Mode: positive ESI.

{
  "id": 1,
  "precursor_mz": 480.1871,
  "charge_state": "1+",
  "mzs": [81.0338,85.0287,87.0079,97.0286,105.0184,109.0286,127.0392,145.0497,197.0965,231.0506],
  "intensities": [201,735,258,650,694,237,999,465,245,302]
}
C23H30NO10+; most likely C23H26O10 as [M+NH4]+. No structure assigned. Estimated probability 0.97. Elutes at 184 s.
Peak assignments: m/z 231.0506 C9H11O7+; m/z 197.0965 C14H13O+; m/z 145.0497 C6H9O4+; m/z 127.0392 C6H7O3+; m/z 109.0286 C6H5O2+; m/z 105.0184 C3H5O4+; m/z 97.0286 C5H5O2+; m/z 87.0079 C3H3O3+; m/z 85.0287 C4H5O2+; m/z 81.0338 C5H5O+
Chance of each structure for C23H26O10 [M+NH4]+: O=C(O)CC(=O)OCC1OC(OC(c2ccccc2)C(O)c2ccccc2)C(O)C(O)C1O (in silico) (0.16); none of these (0.84)

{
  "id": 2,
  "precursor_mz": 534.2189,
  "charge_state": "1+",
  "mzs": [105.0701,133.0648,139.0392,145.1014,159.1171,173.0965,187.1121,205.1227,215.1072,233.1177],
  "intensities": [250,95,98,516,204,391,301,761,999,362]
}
C23H36NO13+; most likely C23H32O13 as [M+NH4]+. No structure assigned. Estimated probability 0.97. Elutes at 182 s.
Peak assignments: m/z 233.1177 C14H17O3+; m/z 215.1072 C14H15O2+; m/z 205.1227 C13H17O2+; m/z 187.1121 C13H15O+; m/z 173.0965 C12H13O+; m/z 159.1171 C12H15+; m/z 145.1014 C11H13+; m/z 139.0392 C7H7O3+; m/z 133.0648 C9H9O+; m/z 105.0701 C8H9+

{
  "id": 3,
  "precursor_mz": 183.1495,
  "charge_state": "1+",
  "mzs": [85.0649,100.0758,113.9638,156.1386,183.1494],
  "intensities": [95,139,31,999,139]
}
Ion formula C10H19N2O+; adduct and structure open. Estimated probability 1.00. Elutes at 172 s.
Peak assignments: m/z 183.1494 precursor; m/z 156.1386 C9H18NO+; m/z 100.0758 C5H10NO+; m/z 85.0649 C5H9O+

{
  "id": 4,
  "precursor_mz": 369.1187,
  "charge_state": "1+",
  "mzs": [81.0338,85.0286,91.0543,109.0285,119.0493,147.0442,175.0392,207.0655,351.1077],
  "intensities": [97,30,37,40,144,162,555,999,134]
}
Ion formula C17H21O9+; adduct and structure open. Class: Cinnamic acids and derivatives. Estimated probability 1.00. Elutes at 172 s.
Peak assignments: m/z 351.1077 C17H19O8+; m/z 207.0655 C11H11O4+; m/z 175.0392 C10H7O3+; m/z 147.0442 C9H7O2+; m/z 119.0493 C8H7O+; m/z 109.0285 C6H5O2+; m/z 81.0338 C5H5O+

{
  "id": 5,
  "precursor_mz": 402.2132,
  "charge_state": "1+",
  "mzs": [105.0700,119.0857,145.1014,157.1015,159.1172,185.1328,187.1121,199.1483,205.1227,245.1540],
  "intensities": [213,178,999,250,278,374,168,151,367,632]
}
C19H32NO8+; most likely C19H28O8 as [M+NH4]+. No structure assigned. Estimated probability 0.97. Elutes at 188 s.
Peak assignments: m/z 245.1540 C16H21O2+; m/z 205.1227 C13H17O2+; m/z 199.1483 C15H19+; m/z 187.1121 C13H15O+; m/z 185.1328 C14H17+; m/z 159.1172 C12H15+; m/z 157.1015 C12H13+; m/z 145.1014 C11H13+; m/z 119.0857 C9H11+; m/z 105.0700 C8H9+

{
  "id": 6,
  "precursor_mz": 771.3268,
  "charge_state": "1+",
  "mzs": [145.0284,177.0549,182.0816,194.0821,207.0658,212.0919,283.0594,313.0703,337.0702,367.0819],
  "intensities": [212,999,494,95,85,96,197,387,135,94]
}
No annotation. Elutes at 164 s.

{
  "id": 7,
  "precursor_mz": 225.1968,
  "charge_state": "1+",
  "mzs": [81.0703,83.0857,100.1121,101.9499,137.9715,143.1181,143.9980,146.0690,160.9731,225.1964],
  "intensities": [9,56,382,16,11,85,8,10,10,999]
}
Dicyclohexylurea, O=C(NC1CCCCC1)NC1CCCCC1; C13H24N2O, [M+H]+. No standard was run. Class: Organic carbonic acids and derivatives. Estimated probability 0.97. Elutes at 251 s.
Peak assignments: m/z 225.1964 precursor; m/z 143.1181 C7H15N2O+; m/z 100.1121 C6H14N+; m/z 83.0857 C6H11+
Chance of each structure for C13H24N2O [M+H]+: Dicyclohexylurea, O=C(NC1CCCCC1)NC1CCCCC1 (0.97); none of these (0.03)

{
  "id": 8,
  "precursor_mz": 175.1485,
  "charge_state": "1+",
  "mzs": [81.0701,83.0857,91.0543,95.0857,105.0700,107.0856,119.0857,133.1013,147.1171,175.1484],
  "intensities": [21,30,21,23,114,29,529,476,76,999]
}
Ion formula C13H19+; adduct and structure open. Estimated probability 1.00. Elutes at 208 s.
Peak assignments: m/z 175.1484 precursor; m/z 147.1171 C11H15+; m/z 133.1013 C10H13+; m/z 119.0857 C9H11+; m/z 107.0856 C8H11+; m/z 105.0700 C8H9+; m/z 95.0857 C7H11+; m/z 83.0857 C6H11+

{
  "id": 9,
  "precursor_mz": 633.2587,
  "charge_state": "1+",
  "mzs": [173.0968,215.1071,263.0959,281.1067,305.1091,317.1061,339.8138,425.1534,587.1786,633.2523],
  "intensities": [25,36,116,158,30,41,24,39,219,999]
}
No confident match or formula. Elutes at 181 s.

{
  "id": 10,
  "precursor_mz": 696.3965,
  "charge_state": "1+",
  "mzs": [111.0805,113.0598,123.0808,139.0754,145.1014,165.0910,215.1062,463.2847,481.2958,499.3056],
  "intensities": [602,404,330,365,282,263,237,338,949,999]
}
Formula C36H54O12, ion [M+NH4]+. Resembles arvenin III (CC(C)(O)C=CC(=O)C(C)(O)C1C(O)CC2(C)C3CC=C4C(CC(OC5OC(CO)C(O)C(O)C5O)C(=O)C4(C)C)C3(C)C(=O)CC12C) but not peak for peak; possibly an isomer. (Steroids and steroid derivatives). Elutes at 193 s.
Peak assignments: m/z 499.3056 C30H43O6+; m/z 145.1014 C11H13+; m/z 139.0754 C8H11O2+; m/z 123.0808 C8H11O+; m/z 113.0598 C6H9O2+; m/z 111.0805 C7H11O+

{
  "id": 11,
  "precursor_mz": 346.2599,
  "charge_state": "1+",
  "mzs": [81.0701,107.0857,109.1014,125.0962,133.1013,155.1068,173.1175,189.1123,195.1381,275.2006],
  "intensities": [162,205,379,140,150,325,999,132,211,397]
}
C18H36NO5+; most likely C18H32O5 as [M+NH4]+. No structure assigned. Class: Fatty Acyls. Estimated probability 0.99. Elutes at 213 s.
Peak assignments: m/z 275.2006 C18H27O2+; m/z 189.1123 C9H17O4+; m/z 173.1175 C9H17O3+; m/z 155.1068 C9H15O2+; m/z 133.1013 C10H13+; m/z 125.0962 C8H13O+; m/z 109.1014 C8H13+; m/z 107.0857 C8H11+; m/z 81.0701 C6H9+

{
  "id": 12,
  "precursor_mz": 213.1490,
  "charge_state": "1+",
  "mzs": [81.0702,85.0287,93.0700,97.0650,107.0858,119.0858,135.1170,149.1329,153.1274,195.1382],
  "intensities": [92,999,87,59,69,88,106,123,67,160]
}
Ion formula C12H21O3+; adduct and structure open. Estimated probability 1.00. Elutes at 227 s.
Peak assignments: m/z 195.1382 C12H19O2+; m/z 153.1274 C10H17O+; m/z 149.1329 C11H17+; m/z 135.1170 C10H15+; m/z 119.0858 C9H11+; m/z 107.0858 C8H11+; m/z 97.0650 C6H9O+; m/z 93.0700 C7H9+; m/z 85.0287 C4H5O2+; m/z 81.0702 C6H9+

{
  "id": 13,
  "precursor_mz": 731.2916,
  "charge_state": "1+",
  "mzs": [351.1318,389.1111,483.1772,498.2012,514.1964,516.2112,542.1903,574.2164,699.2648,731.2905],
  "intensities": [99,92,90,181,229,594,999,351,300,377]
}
Unassigned. Elutes at 179 s.

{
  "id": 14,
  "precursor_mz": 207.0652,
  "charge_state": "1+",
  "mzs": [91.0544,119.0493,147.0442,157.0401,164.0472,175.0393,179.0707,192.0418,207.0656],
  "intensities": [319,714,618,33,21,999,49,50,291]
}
Ion formula C11H11O4+; adduct and structure open. Class: Cinnamic acids and derivatives. Estimated probability 1.00. Elutes at 172 s.
Peak assignments: m/z 207.0656 precursor; m/z 179.0707 C10H11O3+; m/z 175.0393 C10H7O3+; m/z 147.0442 C9H7O2+; m/z 119.0493 C8H7O+; m/z 91.0544 C7H7+

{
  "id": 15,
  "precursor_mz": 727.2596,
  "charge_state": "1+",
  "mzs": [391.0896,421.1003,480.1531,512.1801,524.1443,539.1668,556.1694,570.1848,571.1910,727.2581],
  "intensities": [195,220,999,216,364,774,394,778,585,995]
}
Unassigned. Elutes at 207 s.

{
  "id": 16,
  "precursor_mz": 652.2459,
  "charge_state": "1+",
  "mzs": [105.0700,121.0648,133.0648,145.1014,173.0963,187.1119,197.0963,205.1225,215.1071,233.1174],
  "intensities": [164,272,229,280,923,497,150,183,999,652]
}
C27H42NO17+; most likely C27H38O17 as [M+NH4]+. No structure assigned. Estimated probability 0.80. Elutes at 171 s.
Peak assignments: m/z 233.1174 C14H17O3+; m/z 215.1071 C14H15O2+; m/z 205.1225 C13H17O2+; m/z 197.0963 C14H13O+; m/z 187.1119 C13H15O+; m/z 173.0963 C12H13O+; m/z 145.1014 C11H13+; m/z 133.0648 C9H9O+; m/z 121.0648 C8H9O+; m/z 105.0700 C8H9+

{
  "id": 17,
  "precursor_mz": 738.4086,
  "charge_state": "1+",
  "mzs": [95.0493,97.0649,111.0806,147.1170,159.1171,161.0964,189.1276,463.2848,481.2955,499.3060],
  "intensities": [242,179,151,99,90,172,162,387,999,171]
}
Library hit: Cucurbitacin B 2-O-beta-D-glucoside; C38H56O13; [M+NH4]+; CC(=O)OC(C)(C)C=CC(=O)C(C)(O)C1C(O)CC2(C)C3CC=C4C(CC(OC5OC(CO)C(O)C(O)C5O)C(=O)C4(C)C)C3(C)C(=O)CC12C. A positional isomer or stereoisomer could give the same spectrum. Compound class: Steroids and steroid derivatives. Elutes at 222 s.
Peak assignments: m/z 481.2955 C30H41O5+; m/z 189.1276 C13H17O+; m/z 161.0964 C11H13O+; m/z 159.1171 C12H15+; m/z 147.1170 C11H15+; m/z 111.0806 C7H11O+; m/z 97.0649 C6H9O+; m/z 95.0493 C6H7O+

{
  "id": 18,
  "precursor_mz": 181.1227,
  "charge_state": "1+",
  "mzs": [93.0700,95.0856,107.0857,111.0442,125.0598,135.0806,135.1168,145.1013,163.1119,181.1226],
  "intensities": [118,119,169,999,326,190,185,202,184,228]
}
Ion formula C11H17O2+; adduct and structure open. Estimated probability 1.00. Elutes at 238 s.
Peak assignments: m/z 181.1226 precursor; m/z 163.1119 C11H15O+; m/z 145.1013 C11H13+; m/z 135.1168 C10H15+; m/z 135.0806 C9H11O+; m/z 125.0598 C7H9O2+; m/z 111.0442 C6H7O2+; m/z 107.0857 C8H11+; m/z 95.0856 C7H11+; m/z 93.0700 C7H9+

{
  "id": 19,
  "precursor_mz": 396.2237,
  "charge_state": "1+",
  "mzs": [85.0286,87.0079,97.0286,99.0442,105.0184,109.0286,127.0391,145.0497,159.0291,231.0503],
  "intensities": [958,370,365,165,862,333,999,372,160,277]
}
C17H34NO9+; most likely C17H30O9 as [M+NH4]+. No structure assigned. Class: Fatty Acyls. Estimated probability 1.00. Elutes at 216 s.
Peak assignments: m/z 159.0291 C6H7O5+; m/z 145.0497 C6H9O4+; m/z 127.0391 C6H7O3+; m/z 109.0286 C6H5O2+; m/z 105.0184 C3H5O4+; m/z 99.0442 C5H7O2+; m/z 97.0286 C5H5O2+; m/z 87.0079 C3H3O3+; m/z 85.0286 C4H5O2+
Chance of each structure for C17H30O9 [M+NH4]+: CCCCCCCCOC1OC(COC(=O)CC(=O)O)C(O)C(O)C1O (in silico) (0.17); none of these (0.83)

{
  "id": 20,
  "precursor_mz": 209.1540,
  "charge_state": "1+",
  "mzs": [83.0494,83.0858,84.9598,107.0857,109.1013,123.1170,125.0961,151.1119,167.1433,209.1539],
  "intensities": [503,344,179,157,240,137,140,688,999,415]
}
Ion formula C13H21O2+; adduct and structure open. Estimated probability 1.00. Elutes at 179 s.
Peak assignments: m/z 209.1539 precursor; m/z 167.1433 C11H19O+; m/z 151.1119 C10H15O+; m/z 125.0961 C8H13O+; m/z 123.1170 C9H15+; m/z 109.1013 C8H13+; m/z 107.0857 C8H11+; m/z 83.0858 C6H11+; m/z 83.0494 C5H7O+

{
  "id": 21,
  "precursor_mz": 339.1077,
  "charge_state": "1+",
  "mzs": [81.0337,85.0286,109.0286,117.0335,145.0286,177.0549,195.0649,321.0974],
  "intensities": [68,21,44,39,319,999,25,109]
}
Ion formula C16H19O8+; adduct and structure open. Class: Cinnamic acids and derivatives. Estimated probability 1.00. Elutes at 175 s.
Peak assignments: m/z 321.0974 C16H17O7+; m/z 177.0549 C10H9O3+; m/z 145.0286 C9H5O2+; m/z 109.0286 C6H5O2+; m/z 81.0337 C5H5O+

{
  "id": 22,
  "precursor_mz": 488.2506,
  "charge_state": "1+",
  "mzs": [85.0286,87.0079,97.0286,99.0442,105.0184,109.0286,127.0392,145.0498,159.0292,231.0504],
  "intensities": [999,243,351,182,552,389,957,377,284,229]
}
C23H38NO10+; most likely C23H34O10 as [M+NH4]+. No structure assigned. Estimated probability 0.90. Elutes at 230 s.
Peak assignments: m/z 231.0504 C9H11O7+; m/z 159.0292 C6H7O5+; m/z 145.0498 C6H9O4+; m/z 127.0392 C6H7O3+; m/z 109.0286 C6H5O2+; m/z 105.0184 C3H5O4+; m/z 99.0442 C5H7O2+; m/z 97.0286 C5H5O2+; m/z 87.0079 C3H3O3+; m/z 85.0286 C4H5O2+
Chance of each structure for C23H34O10 [M+NH4]+: CC(C)(C)c1cc(OC2OC(COC(=O)CC(=O)O)C(O)C(O)C2O)cc(C(C)(C)C)c1O (in silico) (0.10); none of these (0.90)

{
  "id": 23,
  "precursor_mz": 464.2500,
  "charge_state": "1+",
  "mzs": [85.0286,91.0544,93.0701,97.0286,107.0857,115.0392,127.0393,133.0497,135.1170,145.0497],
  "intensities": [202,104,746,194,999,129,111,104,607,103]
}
C21H34O10, [M+NH4]+: CC1(C)C2CC=C(COC3OC(COC4OCC(O)(CO)C4O)C(O)C(O)C3O)C1C2 or an isomer (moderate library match). Elutes at 184 s.
Peak assignments: m/z 145.0497 C6H9O4+; m/z 135.1170 C10H15+; m/z 133.0497 C5H9O4+; m/z 127.0393 C6H7O3+; m/z 115.0392 C5H7O3+; m/z 107.0857 C8H11+; m/z 97.0286 C5H5O2+; m/z 93.0701 C7H9+; m/z 91.0544 C7H7+; m/z 85.0286 C4H5O2+

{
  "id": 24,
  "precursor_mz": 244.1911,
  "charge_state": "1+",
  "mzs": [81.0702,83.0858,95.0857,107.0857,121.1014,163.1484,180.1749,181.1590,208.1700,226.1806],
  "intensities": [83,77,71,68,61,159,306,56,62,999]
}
C13H26NO3+; most likely C13H25NO3 as [M+H]+. No structure assigned. Estimated probability 0.99. Elutes at 223 s.
Peak assignments: m/z 226.1806 C13H24NO2+; m/z 208.1700 C13H22NO+; m/z 181.1590 C12H21O+; m/z 180.1749 C12H22N+; m/z 163.1484 C12H19+; m/z 121.1014 C9H13+; m/z 107.0857 C8H11+; m/z 95.0857 C7H11+; m/z 83.0858 C6H11+; m/z 81.0702 C6H9+
Chance of each structure for C13H25NO3 [M+H]+: 13-amino-13-oxotridecanoic acid, NC(=O)CCCCCCCCCCCC(=O)O (in silico) (0.21); none of these (0.79)

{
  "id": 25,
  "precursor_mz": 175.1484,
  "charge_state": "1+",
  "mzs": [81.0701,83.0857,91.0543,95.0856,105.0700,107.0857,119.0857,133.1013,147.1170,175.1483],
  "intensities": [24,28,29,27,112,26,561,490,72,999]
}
Ion formula C13H19+; adduct and structure open. Estimated probability 1.00. Elutes at 174 s.
Peak assignments: m/z 175.1483 precursor; m/z 147.1170 C11H15+; m/z 133.1013 C10H13+; m/z 119.0857 C9H11+; m/z 107.0857 C8H11+; m/z 105.0700 C8H9+; m/z 95.0856 C7H11+; m/z 91.0543 C7H7+; m/z 83.0857 C6H11+; m/z 81.0701 C6H9+

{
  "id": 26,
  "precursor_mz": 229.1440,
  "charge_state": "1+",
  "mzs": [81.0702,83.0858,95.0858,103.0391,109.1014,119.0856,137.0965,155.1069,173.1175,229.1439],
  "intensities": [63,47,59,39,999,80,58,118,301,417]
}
Ion formula C12H21O4+; adduct and structure open. Estimated probability 1.00. Elutes at 166 s.
Peak assignments: m/z 229.1439 precursor; m/z 173.1175 C9H17O3+; m/z 155.1069 C9H15O2+; m/z 137.0965 C9H13O+; m/z 119.0856 C9H11+; m/z 109.1014 C8H13+; m/z 95.0858 C7H11+; m/z 83.0858 C6H11+; m/z 81.0702 C6H9+

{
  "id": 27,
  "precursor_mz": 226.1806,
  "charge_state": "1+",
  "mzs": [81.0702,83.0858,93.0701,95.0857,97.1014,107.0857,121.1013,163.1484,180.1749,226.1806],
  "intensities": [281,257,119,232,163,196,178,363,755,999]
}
Level 3: related to the [M+H-H2O]+ ion of Brassylic acid, O=C(O)CCCCCCCCCCCC(=O)O, with +HN -O (-0.9840 Da). That gives C13H24NO2+. Likely change: O replaced by NH (such as acid to amide). The formula is firmer than the structure. Co-elutes with scan 24, which gives this ion as a fragment: possibly formed in the source. Elutes at 222 s.
Peak assignments: m/z 226.1806 precursor; m/z 180.1749 C12H22N+; m/z 163.1484 C12H19+; m/z 121.1013 C9H13+; m/z 107.0857 C8H11+; m/z 97.1014 C7H13+; m/z 95.0857 C7H11+; m/z 93.0701 C7H9+; m/z 83.0858 C6H11+; m/z 81.0702 C6H9+

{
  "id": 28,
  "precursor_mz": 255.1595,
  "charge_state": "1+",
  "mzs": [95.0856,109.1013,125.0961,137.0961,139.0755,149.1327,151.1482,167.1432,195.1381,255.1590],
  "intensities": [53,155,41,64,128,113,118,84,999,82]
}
C14H23O4+; most likely C14H22O4 as [M+H]+. No structure assigned. Estimated probability 0.91. Elutes at 248 s.
Peak assignments: m/z 255.1590 precursor; m/z 195.1381 C12H19O2+; m/z 167.1432 C11H19O+; m/z 151.1482 C11H19+; m/z 149.1327 C11H17+; m/z 139.0755 C8H11O2+; m/z 137.0961 C9H13O+; m/z 125.0961 C8H13O+; m/z 109.1013 C8H13+; m/z 95.0856 C7H11+

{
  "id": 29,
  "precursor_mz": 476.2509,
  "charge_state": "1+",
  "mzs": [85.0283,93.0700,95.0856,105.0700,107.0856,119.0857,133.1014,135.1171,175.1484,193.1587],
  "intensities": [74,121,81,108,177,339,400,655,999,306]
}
C22H38NO10+; most likely C22H34O10 as [M+NH4]+. No structure assigned. Class: Prenol lipids. Estimated probability 0.97. Elutes at 204 s.
Peak assignments: m/z 193.1587 C13H21O+; m/z 175.1484 C13H19+; m/z 135.1171 C10H15+; m/z 133.1014 C10H13+; m/z 119.0857 C9H11+; m/z 107.0856 C8H11+; m/z 105.0700 C8H9+; m/z 95.0856 C7H11+; m/z 93.0700 C7H9+; m/z 85.0283 C4H5O2+

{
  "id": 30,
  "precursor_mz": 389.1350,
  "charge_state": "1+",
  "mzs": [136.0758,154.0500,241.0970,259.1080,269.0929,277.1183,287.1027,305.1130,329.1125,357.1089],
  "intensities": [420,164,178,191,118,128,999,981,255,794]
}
C19H21N2O7+; most likely C19H20N2O7 as [M+H]+. No structure assigned. Estimated probability 0.96. Elutes at 195 s.
Peak assignments: m/z 357.1089 C18H17N2O6+; m/z 329.1125 C17H17N2O5+; m/z 305.1130 C15H17N2O5+; m/z 287.1027 C15H15N2O4+; m/z 277.1183 C14H17N2O4+; m/z 269.0929 C15H13N2O3+; m/z 259.1080 C14H15N2O3+; m/z 241.0970 C14H13N2O2+; m/z 154.0500 C7H8NO3+; m/z 136.0758 C8H10NO+

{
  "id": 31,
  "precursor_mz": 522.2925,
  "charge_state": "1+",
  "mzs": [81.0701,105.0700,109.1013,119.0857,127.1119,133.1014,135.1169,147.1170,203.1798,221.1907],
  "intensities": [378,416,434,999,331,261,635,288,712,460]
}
C24H44NO11+; most likely C24H40O11 as [M+NH4]+. No structure assigned. Estimated probability 0.95. Elutes at 190 s.
Peak assignments: m/z 221.1907 C15H25O+; m/z 203.1798 C15H23+; m/z 147.1170 C11H15+; m/z 135.1169 C10H15+; m/z 133.1014 C10H13+; m/z 127.1119 C8H15O+; m/z 119.0857 C9H11+; m/z 109.1013 C8H13+; m/z 105.0700 C8H9+; m/z 81.0701 C6H9+

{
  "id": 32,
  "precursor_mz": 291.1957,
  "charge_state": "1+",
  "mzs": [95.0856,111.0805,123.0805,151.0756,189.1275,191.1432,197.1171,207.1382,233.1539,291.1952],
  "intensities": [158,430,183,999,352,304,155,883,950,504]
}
Ion formula C18H27O3+; adduct and structure open. Estimated probability 0.99. Elutes at 245 s.
Peak assignments: m/z 291.1952 precursor; m/z 233.1539 C15H21O2+; m/z 207.1382 C13H19O2+; m/z 197.1171 C11H17O3+; m/z 191.1432 C13H19O+; m/z 189.1275 C13H17O+; m/z 151.0756 C9H11O2+; m/z 123.0805 C8H11O+; m/z 111.0805 C7H11O+; m/z 95.0856 C7H11+

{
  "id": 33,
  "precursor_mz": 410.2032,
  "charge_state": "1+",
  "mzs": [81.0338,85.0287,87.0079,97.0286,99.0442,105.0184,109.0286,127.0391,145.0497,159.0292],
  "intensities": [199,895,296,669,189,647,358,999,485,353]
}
C17H32NO10+; most likely C17H28O10 as [M+NH4]+. No structure assigned. Estimated probability 0.91. Elutes at 204 s.
Peak assignments: m/z 159.0292 C6H7O5+; m/z 145.0497 C6H9O4+; m/z 127.0391 C6H7O3+; m/z 109.0286 C6H5O2+; m/z 105.0184 C3H5O4+; m/z 99.0442 C5H7O2+; m/z 97.0286 C5H5O2+; m/z 87.0079 C3H3O3+; m/z 85.0287 C4H5O2+; m/z 81.0338 C5H5O+
Chance of each structure for C17H28O10 [M+NH4]+: CCCCCCCC(=O)OC1OC(COC(=O)CC(=O)O)C(O)C(O)C1O (in silico) (0.19); none of these (0.81)

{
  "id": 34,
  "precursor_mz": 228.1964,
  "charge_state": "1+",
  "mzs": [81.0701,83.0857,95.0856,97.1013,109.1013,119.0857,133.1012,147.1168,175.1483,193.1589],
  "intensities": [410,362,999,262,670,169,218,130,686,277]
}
Ion formula C13H26NO2+; adduct and structure open. Class: Fatty Acyls. Estimated probability 1.00. Elutes at 244 s.
Peak assignments: m/z 193.1589 C13H21O+; m/z 175.1483 C13H19+; m/z 147.1168 C11H15+; m/z 133.1012 C10H13+; m/z 119.0857 C9H11+; m/z 109.1013 C8H13+; m/z 97.1013 C7H13+; m/z 95.0856 C7H11+; m/z 83.0857 C6H11+; m/z 81.0701 C6H9+

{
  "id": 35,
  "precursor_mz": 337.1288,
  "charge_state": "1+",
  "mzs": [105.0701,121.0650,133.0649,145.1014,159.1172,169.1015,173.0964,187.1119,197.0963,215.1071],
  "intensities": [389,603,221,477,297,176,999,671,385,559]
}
Ion formula C17H21O7+; adduct and structure open. Estimated probability 1.00. Elutes at 202 s.
Peak assignments: m/z 215.1071 C14H15O2+; m/z 197.0963 C14H13O+; m/z 187.1119 C13H15O+; m/z 173.0964 C12H13O+; m/z 169.1015 C13H13+; m/z 159.1172 C12H15+; m/z 145.1014 C11H13+; m/z 133.0649 C9H9O+; m/z 121.0650 C8H9O+; m/z 105.0701 C8H9+

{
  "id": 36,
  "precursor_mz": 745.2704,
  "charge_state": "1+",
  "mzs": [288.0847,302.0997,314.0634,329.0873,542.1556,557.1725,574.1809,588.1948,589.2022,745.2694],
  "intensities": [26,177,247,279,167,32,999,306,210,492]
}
Not annotated. Elutes at 203 s.

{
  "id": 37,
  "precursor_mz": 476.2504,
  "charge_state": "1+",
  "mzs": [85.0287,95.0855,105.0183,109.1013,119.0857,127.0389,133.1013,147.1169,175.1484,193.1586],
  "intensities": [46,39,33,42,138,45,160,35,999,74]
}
C22H38NO10+; most likely C22H34O10 as [M+NH4]+. No structure assigned. Estimated probability 0.96. Elutes at 169 s.
Peak assignments: m/z 193.1586 C13H21O+; m/z 175.1484 C13H19+; m/z 133.1013 C10H13+; m/z 127.0389 C6H7O3+; m/z 119.0857 C9H11+; m/z 109.1013 C8H13+; m/z 85.0287 C4H5O2+
Chance of each structure for C22H34O10 [M+NH4]+: CC1=CC(=O)CC(C)(C)C1CCC(C)OC1OC(COC(=O)CC(=O)O)C(O)C(O)C1O (0.26); none of these (0.74)

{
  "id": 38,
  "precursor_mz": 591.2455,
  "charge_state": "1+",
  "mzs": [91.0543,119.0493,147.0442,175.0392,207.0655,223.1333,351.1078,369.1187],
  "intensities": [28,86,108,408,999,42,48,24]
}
Ion formula C30H39O12+; adduct and structure open. Estimated probability 1.00. Elutes at 173 s.
Peak assignments: m/z 351.1078 C17H19O8+; m/z 223.1333 C13H19O3+; m/z 207.0655 C11H11O4+; m/z 175.0392 C10H7O3+; m/z 147.0442 C9H7O2+; m/z 119.0493 C8H7O+

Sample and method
Organism or sample type: Cucumis melo (melon)
Acquired on: Q Exactive
Treatment: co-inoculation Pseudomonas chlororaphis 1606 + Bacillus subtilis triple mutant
Time: 5 days
Material: leaves
Project: bacterized leaves
